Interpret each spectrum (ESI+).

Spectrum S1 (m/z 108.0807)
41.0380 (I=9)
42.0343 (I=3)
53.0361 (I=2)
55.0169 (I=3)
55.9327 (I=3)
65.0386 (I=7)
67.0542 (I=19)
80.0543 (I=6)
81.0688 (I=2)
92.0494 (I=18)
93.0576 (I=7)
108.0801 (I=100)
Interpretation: Level 3: C7H9N | [M+H]+ | 2,6-Dimethylpyridine or isomer | Cc1cccc(C)n1. Class: Pyridines and derivatives.
Annotated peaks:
  108.0801 = precursor
  93.0576 = C6H7N+•
  92.0494 = C6H6N+ loss of CH4
  67.0542 = C5H7+ loss of C2H3N
  65.0386 = C5H5+ loss of C2H5N
  42.0343 = C2H4N+ loss of C5H6
  41.0380 = C3H5+ loss of C4H5N

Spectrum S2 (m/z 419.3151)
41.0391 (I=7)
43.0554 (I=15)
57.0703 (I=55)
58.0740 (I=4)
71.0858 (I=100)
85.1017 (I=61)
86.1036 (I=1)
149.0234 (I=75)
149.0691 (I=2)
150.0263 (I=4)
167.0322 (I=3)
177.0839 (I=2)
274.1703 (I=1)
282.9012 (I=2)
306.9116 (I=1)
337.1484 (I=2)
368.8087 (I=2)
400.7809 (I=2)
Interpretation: Neutral formula C26H42O4 ([M+H]+); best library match Bis(3,5,5-trimethylhexyl) phthalate, SMILES CC(CCOC(=O)c1ccccc1C(=O)OCCC(C)CC(C)(C)C)CC(C)(C)C. Ambiguous: Maxacalcitol (C=C1C(=CC=C2CCCC3(C)C2CCC3C(C)OCCC(C)(C)O)CC(O)CC1O) fits too.
Annotated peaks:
  149.0234 = C8H5O3+
  85.1017 = C6H13+
  71.0858 = C5H11+
  57.0703 = C4H9+

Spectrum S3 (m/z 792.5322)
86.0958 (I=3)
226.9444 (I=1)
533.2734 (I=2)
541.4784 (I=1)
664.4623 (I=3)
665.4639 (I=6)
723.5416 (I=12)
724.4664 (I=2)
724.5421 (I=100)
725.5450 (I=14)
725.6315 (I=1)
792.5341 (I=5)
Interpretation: No confident match or formula.

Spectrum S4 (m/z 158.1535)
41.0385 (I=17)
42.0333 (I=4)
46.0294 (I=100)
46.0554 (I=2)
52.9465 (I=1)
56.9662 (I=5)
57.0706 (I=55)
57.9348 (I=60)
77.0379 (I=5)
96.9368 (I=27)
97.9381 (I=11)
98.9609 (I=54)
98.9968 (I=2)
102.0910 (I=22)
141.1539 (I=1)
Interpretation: Ion C9H20NO+, likely [M+H]+ of C9H19NO; structure open.
Annotated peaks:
  102.0910 = C5H12NO+ loss of C4H8
  57.0706 = C4H9+
  46.0294 = CH4NO+
  42.0333 = C2H4N+
  41.0385 = C3H5+
Ranked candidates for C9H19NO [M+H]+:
  N,N-dibutylformamide, CCCCN(C=O)CCCC (0.17)
  N,N-bis(2-methylpropyl)formamide, CC(C)CN(C=O)CC(C)C (0.06)
  something else (0.77)

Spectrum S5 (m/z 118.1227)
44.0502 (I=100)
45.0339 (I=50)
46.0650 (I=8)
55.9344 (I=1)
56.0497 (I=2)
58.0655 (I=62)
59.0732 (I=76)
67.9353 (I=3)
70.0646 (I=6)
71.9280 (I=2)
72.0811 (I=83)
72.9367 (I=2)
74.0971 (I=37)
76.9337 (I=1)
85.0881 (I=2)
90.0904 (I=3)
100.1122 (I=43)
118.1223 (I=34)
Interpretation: N,N-Diethylethanolamine, C6H15NO, [M+H]+, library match (level 2). SMILES CCN(CC)CCO. Belongs to Organic nitrogen compounds / Organonitrogen compounds.
Annotated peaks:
  118.1223 = precursor
  100.1122 = C6H14N+ loss of H2O
  74.0971 = C4H12N+ loss of C2H4O
  72.0811 = C4H10N+ loss of C2H6O
  70.0646 = C4H8N+ loss of C2H8O
  58.0655 = C3H8N+ loss of C3H8O
  56.0497 = C3H6N+ loss of C3H10O
  46.0650 = C2H8N+ loss of C4H8O
  45.0339 = C2H5O+ loss of C4H11N
  44.0502 = C2H6N+ loss of C4H10O

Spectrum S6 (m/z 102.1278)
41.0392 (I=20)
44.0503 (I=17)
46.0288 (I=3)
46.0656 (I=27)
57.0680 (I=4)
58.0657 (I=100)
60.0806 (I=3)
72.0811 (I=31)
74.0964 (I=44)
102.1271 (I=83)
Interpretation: Ion formula C6H16N+; adduct and structure open. Likely class: Organonitrogen compounds.
Annotated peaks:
  102.1271 = precursor
  74.0964 = C4H12N+ loss of C2H4
  72.0811 = C4H10N+ loss of C2H6
  58.0657 = C3H8N+ loss of C3H8
  46.0656 = C2H8N+ loss of C4H8
  44.0503 = C2H6N+ loss of C4H10
  41.0392 = C3H5+ loss of C3H11N

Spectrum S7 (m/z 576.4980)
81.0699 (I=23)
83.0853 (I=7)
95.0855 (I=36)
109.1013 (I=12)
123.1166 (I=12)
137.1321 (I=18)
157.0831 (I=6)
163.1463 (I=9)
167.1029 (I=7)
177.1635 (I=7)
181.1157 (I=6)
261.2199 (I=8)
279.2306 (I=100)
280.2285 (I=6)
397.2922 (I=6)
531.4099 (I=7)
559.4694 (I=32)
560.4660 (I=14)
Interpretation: Ion C36H66NO4+, likely [M+NH4]+ of C36H62O4; structure open.
Annotated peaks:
  560.4660 = C35H62NO4+ loss of CH4
  559.4694 = C36H63O4+ loss of NH3
  279.2306 = C18H31O2+
  261.2199 = C18H29O+
  177.1635 = C13H21+
  137.1321 = C10H17+
  123.1166 = C9H15+
  109.1013 = C8H13+
  95.0855 = C7H11+
  83.0853 = C6H11+
  81.0699 = C6H9+
Ranked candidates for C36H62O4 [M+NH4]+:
  CCCCCC=CCC=CCCCCCCCC(=O)OC(C=CC=CCCCCCCCC(=O)O)CCCCC (0.15)
  CCCCCC=CCC=CCCCCCCCC(=O)OC(CC=CCC=CCCCCCCCC(=O)O)CCC (0.10)
  FAHFA 18:2/18:2, CCCCCC=CCC=CCCCCCCCC(=O)OC(C=CCC=CCCCCC)CCCCCCC(=O)O (0.07)
  something else (0.68)

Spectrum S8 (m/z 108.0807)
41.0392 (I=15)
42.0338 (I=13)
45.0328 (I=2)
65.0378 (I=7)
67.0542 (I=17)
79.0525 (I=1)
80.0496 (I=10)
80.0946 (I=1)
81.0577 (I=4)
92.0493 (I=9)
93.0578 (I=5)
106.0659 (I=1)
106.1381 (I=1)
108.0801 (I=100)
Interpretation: [M+H]+ of 2,6-Dimethylpyridine (C7H9N); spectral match. Cc1cccc(C)n1. Compound class: Organoheterocyclic compounds > Pyridines and derivatives.
Annotated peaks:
  108.0801 = precursor
  93.0578 = C6H7N+•
  92.0493 = C6H6N+ loss of CH4
  80.0496 = C5H6N+ loss of C2H4
  67.0542 = C5H7+ loss of C2H3N
  65.0378 = C5H5+ loss of C2H5N
  42.0338 = C2H4N+ loss of C5H6
  41.0392 = C3H5+ loss of C4H5N

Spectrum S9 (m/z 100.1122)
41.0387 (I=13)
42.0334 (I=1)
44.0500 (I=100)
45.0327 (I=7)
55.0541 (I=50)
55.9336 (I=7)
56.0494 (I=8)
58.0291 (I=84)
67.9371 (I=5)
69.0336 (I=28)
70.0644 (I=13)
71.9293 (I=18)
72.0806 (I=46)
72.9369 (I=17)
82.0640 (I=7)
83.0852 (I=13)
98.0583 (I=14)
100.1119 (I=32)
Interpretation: Ion C6H14N+, likely [M+H]+ of C6H13N; structure open.
Annotated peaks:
  100.1119 = precursor
  83.0852 = C6H11+ loss of NH3
  72.0806 = C4H10N+ loss of C2H4
  70.0644 = C4H8N+ loss of C2H6
  56.0494 = C3H6N+ loss of C3H8
  55.0541 = C4H7+ loss of C2H7N
  44.0500 = C2H6N+ loss of C4H8
  41.0387 = C3H5+ loss of C3H9N
Ranked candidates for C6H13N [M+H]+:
  CC1CCCCN1 (0.13)
  Cyclohexylamine, NC1CCCCC1 (0.06)
  2,5-dimethylpyrrolidine, CC1CCC(C)N1 (0.03)
  something else (0.78)

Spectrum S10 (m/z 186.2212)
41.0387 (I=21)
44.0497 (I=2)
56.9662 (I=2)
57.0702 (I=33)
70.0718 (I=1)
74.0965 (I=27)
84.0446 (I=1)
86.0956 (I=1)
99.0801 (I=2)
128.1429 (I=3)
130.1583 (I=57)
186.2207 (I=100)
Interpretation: Tributylamine, C12H27N, [M+H]+, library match (level 2). SMILES CCCCN(CCCC)CCCC.
Annotated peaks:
  186.2207 = precursor
  130.1583 = C8H20N+ loss of C4H8
  128.1429 = C8H18N+ loss of C4H10
  86.0956 = C5H12N+
  74.0965 = C4H12N+
  57.0702 = C4H9+

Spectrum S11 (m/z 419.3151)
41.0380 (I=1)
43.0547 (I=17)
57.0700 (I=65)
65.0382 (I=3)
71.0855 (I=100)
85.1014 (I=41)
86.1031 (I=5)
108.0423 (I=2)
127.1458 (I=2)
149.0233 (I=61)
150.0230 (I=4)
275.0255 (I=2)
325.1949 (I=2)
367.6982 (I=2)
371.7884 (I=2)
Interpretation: C26H42O4, seen as [M+H]+. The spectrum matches Bis(3,5,5-trimethylhexyl) phthalate, CC(C)(C)CC(C)CCOC(=O)c1ccccc1C(=O)OCCC(C)CC(C)(C)C (MSI level 2). Alternative with the same formula: Maxacalcitol (C=C1C(=CC=C2CCCC3(C)C2CCC3C(C)OCCC(C)(C)O)CC(O)CC1O).
Annotated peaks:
  149.0233 = C8H5O3+
  85.1014 = C6H13+
  71.0855 = C5H11+
  57.0700 = C4H9+
  43.0547 = C3H7+

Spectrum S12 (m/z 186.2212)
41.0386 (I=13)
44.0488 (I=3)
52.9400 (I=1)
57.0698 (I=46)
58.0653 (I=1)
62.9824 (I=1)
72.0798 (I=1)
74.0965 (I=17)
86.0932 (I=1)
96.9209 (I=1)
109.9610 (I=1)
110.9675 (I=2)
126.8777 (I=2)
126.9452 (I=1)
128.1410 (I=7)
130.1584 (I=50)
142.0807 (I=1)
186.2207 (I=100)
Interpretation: Ion formula C12H28N+; adduct and structure open. Likely class: Organonitrogen compounds.
Annotated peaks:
  186.2207 = precursor
  130.1584 = C8H20N+ loss of C4H8
  74.0965 = C4H12N+
  57.0698 = C4H9+
  44.0488 = C2H6N+
  41.0386 = C3H5+

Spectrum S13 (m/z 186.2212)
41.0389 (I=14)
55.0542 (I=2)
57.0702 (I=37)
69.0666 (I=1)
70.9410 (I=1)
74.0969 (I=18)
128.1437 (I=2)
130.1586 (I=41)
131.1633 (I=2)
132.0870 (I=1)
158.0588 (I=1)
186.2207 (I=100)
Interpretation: Ion formula C12H28N+; adduct and structure open. Likely class: Organonitrogen compounds.
Annotated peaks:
  186.2207 = precursor
  130.1586 = C8H20N+ loss of C4H8
  74.0969 = C4H12N+
  57.0702 = C4H9+
  41.0389 = C3H5+

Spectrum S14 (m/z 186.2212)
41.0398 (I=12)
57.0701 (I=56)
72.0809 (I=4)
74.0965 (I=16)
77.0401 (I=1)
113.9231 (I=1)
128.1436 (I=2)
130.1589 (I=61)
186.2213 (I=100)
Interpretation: [M+H]+ of Tributylamine (C12H27N); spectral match. CCCCN(CCCC)CCCC.
Annotated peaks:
  186.2213 = precursor
  130.1589 = C8H20N+ loss of C4H8
  128.1436 = C8H18N+ loss of C4H10
  74.0965 = C4H12N+
  72.0809 = C4H10N+
  57.0701 = C4H9+

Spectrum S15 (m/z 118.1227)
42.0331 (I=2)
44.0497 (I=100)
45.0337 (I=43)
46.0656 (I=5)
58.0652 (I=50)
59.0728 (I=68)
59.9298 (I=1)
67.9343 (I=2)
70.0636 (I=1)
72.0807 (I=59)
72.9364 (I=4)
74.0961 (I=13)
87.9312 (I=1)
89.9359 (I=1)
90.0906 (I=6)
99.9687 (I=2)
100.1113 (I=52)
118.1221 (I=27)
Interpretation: N,N-Diethylethanolamine, C6H15NO, [M+H]+, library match (level 2). SMILES CCN(CC)CCO. Compound class: Organic nitrogen compounds > Organonitrogen compounds.
Annotated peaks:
  118.1221 = precursor
  100.1113 = C6H14N+ loss of H2O
  74.0961 = C4H12N+ loss of C2H4O
  72.0807 = C4H10N+ loss of C2H6O
  58.0652 = C3H8N+ loss of C3H8O
  46.0656 = C2H8N+ loss of C4H8O
  45.0337 = C2H5O+ loss of C4H11N
  44.0497 = C2H6N+ loss of C4H10O

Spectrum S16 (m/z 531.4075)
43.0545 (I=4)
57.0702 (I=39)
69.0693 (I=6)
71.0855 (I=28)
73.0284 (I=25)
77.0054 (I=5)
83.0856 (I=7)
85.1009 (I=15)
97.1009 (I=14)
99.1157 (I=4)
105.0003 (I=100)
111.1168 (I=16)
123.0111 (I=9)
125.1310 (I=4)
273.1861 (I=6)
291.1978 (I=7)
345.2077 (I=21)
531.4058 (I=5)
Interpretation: C30H58O5S, [M+H]+: CCCCCCCCCCCCOC(=O)CCSCCC(=O)OCCCCCCC(O)CCCCC or an isomer (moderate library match). The spectrum does not place double bonds or branches. Belongs to Organic acids and derivatives > Carboxylic acids and derivatives.
Annotated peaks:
  531.4058 = precursor
  345.2077 = C18H33O4S+
  291.1978 = C15H31O3S+
  273.1861 = C15H29O2S+
  123.0111 = C3H7O3S+
  111.1168 = C8H15+
  105.0003 = C3H5O2S+
  99.1157 = C7H15+
  97.1009 = C7H13+
  85.1009 = C6H13+
  83.0856 = C6H11+
  77.0054 = C2H5OS+
  73.0284 = C3H5O2+
  71.0855 = C5H11+

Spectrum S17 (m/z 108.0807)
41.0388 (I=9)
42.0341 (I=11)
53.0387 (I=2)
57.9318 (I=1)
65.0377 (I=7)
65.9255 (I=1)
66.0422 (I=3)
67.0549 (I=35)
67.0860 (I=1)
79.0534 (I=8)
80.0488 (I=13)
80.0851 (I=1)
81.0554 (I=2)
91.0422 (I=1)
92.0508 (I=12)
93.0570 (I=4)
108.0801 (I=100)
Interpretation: Ion formula C7H10N+; adduct and structure open. Likely class: Pyridines and derivatives.
Annotated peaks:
  108.0801 = precursor
  80.0488 = C5H6N+ loss of C2H4
  79.0534 = C6H7+ loss of CH3N
  67.0549 = C5H7+ loss of C2H3N
  65.0377 = C5H5+ loss of C2H5N
  53.0387 = C4H5+ loss of C3H5N
  42.0341 = C2H4N+ loss of C5H6
  41.0388 = C3H5+ loss of C4H5N

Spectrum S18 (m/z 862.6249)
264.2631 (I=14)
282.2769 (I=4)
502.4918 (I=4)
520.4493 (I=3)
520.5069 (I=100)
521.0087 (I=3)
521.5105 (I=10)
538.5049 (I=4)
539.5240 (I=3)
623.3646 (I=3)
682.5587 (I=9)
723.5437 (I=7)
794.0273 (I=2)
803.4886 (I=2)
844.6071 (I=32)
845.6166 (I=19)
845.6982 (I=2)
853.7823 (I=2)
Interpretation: Ion C46H88NO13+, likely [M+H]+ of C46H87NO13; structure open. Likely class: Sphingolipids.
Annotated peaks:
  845.6166 = C46H87NO12+•
  844.6071 = C46H86NO12+ loss of H2O
  682.5587 = C40H76NO7+
  520.5069 = C34H66NO2+
  282.2769 = C18H36NO+

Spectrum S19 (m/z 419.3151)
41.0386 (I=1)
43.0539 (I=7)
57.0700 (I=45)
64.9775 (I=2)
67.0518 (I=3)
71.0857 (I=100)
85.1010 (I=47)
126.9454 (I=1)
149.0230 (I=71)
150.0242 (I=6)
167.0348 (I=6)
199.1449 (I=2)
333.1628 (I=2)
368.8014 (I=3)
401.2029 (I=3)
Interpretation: Putatively Bis(3,5,5-trimethylhexyl) phthalate (C26H42O4, [M+H]+): C(=O)(OCCC(C)CC(C)(C)C)c1ccccc1C(=O)OCCC(C)CC(C)(C)C Regioisomers cannot be ruled out by MS2.
Annotated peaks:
  149.0230 = C8H5O3+
  85.1010 = C6H13+
  71.0857 = C5H11+
  57.0700 = C4H9+
  43.0539 = C3H7+

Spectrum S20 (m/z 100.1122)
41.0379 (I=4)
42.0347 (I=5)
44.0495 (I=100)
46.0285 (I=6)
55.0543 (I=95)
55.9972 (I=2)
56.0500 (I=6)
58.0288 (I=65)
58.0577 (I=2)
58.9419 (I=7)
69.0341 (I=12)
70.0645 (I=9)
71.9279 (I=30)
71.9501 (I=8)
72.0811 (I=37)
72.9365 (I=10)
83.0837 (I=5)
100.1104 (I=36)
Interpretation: Ion C6H14N+, likely [M+H]+ of C6H13N; structure open.
Annotated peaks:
  72.0811 = C4H10N+ loss of C2H4
  70.0645 = C4H8N+ loss of C2H6
  56.0500 = C3H6N+ loss of C3H8
  55.0543 = C4H7+ loss of C2H7N
  44.0495 = C2H6N+ loss of C4H8
  42.0347 = C2H4N+ loss of C4H10
Ranked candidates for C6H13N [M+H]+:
  CC1CCCCN1 (0.13)
  Cyclohexylamine, NC1CCCCC1 (0.06)
  2,5-dimethylpyrrolidine, CC1CCC(C)N1 (0.03)
  something else (0.78)

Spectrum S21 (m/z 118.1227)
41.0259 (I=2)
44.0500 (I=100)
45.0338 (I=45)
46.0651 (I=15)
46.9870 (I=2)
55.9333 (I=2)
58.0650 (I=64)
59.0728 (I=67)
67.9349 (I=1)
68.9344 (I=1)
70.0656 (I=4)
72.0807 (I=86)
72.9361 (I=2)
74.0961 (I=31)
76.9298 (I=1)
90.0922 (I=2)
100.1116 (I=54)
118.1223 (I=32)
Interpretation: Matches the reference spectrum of N,N-Diethylethanolamine. Formula C6H15NO, ion [M+H]+, structure CCN(CC)CCO. (Organonitrogen compounds).
Annotated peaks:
  118.1223 = precursor
  100.1116 = C6H14N+ loss of H2O
  74.0961 = C4H12N+ loss of C2H4O
  72.0807 = C4H10N+ loss of C2H6O
  70.0656 = C4H8N+ loss of C2H8O
  58.0650 = C3H8N+ loss of C3H8O
  46.0651 = C2H8N+ loss of C4H8O
  45.0338 = C2H5O+ loss of C4H11N
  44.0500 = C2H6N+ loss of C4H10O

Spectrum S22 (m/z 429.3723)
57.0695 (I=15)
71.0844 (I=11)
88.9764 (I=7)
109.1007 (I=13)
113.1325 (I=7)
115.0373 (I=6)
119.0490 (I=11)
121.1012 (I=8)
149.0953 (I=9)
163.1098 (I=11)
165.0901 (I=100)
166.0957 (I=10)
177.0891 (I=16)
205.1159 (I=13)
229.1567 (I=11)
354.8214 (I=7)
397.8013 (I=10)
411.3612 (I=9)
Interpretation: Ion formula C29H49O2+; adduct and structure open.
Annotated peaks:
  411.3612 = C29H47O+ loss of H2O
  229.1567 = C16H21O+
  165.0901 = C10H13O2+
  149.0953 = C10H13O+
  121.1012 = C9H13+
  119.0490 = C8H7O+
  113.1325 = C8H17+
  109.1007 = C8H13+
  71.0844 = C5H11+
  57.0695 = C4H9+

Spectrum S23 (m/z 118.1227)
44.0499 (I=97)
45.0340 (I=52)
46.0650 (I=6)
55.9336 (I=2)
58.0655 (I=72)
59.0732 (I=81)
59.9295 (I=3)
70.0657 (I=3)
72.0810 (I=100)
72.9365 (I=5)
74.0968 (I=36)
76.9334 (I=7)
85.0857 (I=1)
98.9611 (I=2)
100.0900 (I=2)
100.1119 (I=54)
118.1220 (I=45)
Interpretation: C6H15NO, seen as [M+H]+. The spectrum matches N,N-Diethylethanolamine, CCN(CC)CCO (MSI level 2). Class: Organic nitrogen compounds > Organonitrogen compounds.
Annotated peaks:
  118.1220 = precursor
  100.1119 = C6H14N+ loss of H2O
  74.0968 = C4H12N+ loss of C2H4O
  72.0810 = C4H10N+ loss of C2H6O
  70.0657 = C4H8N+ loss of C2H8O
  58.0655 = C3H8N+ loss of C3H8O
  46.0650 = C2H8N+ loss of C4H8O
  45.0340 = C2H5O+ loss of C4H11N
  44.0499 = C2H6N+ loss of C4H10O

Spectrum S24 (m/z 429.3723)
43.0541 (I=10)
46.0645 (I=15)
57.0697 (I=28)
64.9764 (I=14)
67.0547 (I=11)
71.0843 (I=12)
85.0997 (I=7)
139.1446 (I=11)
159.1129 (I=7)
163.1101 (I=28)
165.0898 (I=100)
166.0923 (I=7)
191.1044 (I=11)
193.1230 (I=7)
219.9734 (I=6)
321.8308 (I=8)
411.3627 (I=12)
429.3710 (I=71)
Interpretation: Ion formula C29H49O2+; adduct and structure open.
Annotated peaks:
  429.3710 = precursor
  411.3627 = C29H47O+ loss of H2O
  165.0898 = C10H13O2+
  71.0843 = C5H11+
  67.0547 = C5H7+
  57.0697 = C4H9+
  43.0541 = C3H7+

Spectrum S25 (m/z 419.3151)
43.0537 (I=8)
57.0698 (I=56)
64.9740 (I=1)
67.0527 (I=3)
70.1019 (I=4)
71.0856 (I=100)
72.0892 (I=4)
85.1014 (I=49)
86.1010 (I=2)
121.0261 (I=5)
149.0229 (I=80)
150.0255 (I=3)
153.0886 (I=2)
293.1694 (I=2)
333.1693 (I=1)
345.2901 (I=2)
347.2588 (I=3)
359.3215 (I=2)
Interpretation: [M+H]+ of Bis(3,5,5-trimethylhexyl) phthalate (C26H42O4); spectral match. CC(C)(C)CC(C)CCOC(=O)c1ccccc1C(=O)OCCC(C)CC(C)(C)C Ambiguous: Diisononyl phthalate (CC(C)CCCCCCOC(=O)c1ccccc1C(=O)OCCCCCCC(C)C) fits too.
Annotated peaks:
  149.0229 = C8H5O3+
  85.1014 = C6H13+
  71.0856 = C5H11+
  57.0698 = C4H9+
  43.0537 = C3H7+

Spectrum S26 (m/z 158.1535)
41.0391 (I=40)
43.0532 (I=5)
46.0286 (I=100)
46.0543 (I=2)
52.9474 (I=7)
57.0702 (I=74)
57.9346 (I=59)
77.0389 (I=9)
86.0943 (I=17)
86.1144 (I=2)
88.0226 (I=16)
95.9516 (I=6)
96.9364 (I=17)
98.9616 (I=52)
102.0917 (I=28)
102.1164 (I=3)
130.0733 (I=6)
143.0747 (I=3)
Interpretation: Ion C9H20NO+, likely [M+H]+ of C9H19NO; structure open.
Annotated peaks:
  102.0917 = C5H12NO+ loss of C4H8
  57.0702 = C4H9+
  46.0286 = CH4NO+
  43.0532 = C3H7+
  41.0391 = C3H5+
Ranked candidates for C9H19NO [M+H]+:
  N,N-dibutylformamide, CCCCN(C=O)CCCC (0.17)
  N,N-bis(2-methylpropyl)formamide, CC(C)CN(C=O)CC(C)C (0.06)
  something else (0.77)

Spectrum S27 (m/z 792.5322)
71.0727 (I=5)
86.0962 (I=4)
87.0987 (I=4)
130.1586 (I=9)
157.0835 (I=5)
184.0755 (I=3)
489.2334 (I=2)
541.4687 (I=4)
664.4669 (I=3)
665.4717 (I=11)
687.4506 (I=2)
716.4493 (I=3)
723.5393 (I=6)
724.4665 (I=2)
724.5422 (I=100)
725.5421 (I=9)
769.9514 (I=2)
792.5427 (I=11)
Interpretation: No annotation.

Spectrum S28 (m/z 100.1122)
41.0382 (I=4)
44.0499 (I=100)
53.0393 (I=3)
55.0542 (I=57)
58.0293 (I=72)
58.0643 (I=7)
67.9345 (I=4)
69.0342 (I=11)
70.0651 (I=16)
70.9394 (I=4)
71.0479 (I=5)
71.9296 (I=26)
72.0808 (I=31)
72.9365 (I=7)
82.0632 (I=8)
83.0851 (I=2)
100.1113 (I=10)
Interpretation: Ion C6H14N+, likely [M+H]+ of C6H13N; structure open.
Annotated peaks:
  100.1113 = precursor
  72.0808 = C4H10N+ loss of C2H4
  70.0651 = C4H8N+ loss of C2H6
  58.0643 = C3H8N+ loss of C3H6
  55.0542 = C4H7+ loss of C2H7N
  44.0499 = C2H6N+ loss of C4H8
  41.0382 = C3H5+ loss of C3H9N
Ranked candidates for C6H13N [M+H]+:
  CC1CCCCN1 (0.13)
  Cyclohexylamine, NC1CCCCC1 (0.06)
  2,5-dimethylpyrrolidine, CC1CCC(C)N1 (0.03)
  something else (0.78)

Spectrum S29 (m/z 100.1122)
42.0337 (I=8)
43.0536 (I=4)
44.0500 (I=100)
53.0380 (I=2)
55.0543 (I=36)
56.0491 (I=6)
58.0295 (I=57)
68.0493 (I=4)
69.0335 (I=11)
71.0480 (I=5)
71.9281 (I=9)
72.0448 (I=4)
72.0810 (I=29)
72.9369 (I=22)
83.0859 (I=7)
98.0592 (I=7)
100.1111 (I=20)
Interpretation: Ion C6H14N+, likely [M+H]+ of C6H13N; structure open.
Annotated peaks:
  100.1111 = precursor
  83.0859 = C6H11+ loss of NH3
  72.0810 = C4H10N+ loss of C2H4
  56.0491 = C3H6N+ loss of C3H8
  55.0543 = C4H7+ loss of C2H7N
  44.0500 = C2H6N+ loss of C4H8
  43.0536 = C3H7+ loss of C3H7N
  42.0337 = C2H4N+ loss of C4H10
Ranked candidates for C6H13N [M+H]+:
  CC1CCCCN1 (0.13)
  Cyclohexylamine, NC1CCCCC1 (0.06)
  2,5-dimethylpyrrolidine, CC1CCC(C)N1 (0.03)
  something else (0.78)

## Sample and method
Organism or sample type: Homo sapiens
MS platform: 6545 Q-TOF LC/MS
Project: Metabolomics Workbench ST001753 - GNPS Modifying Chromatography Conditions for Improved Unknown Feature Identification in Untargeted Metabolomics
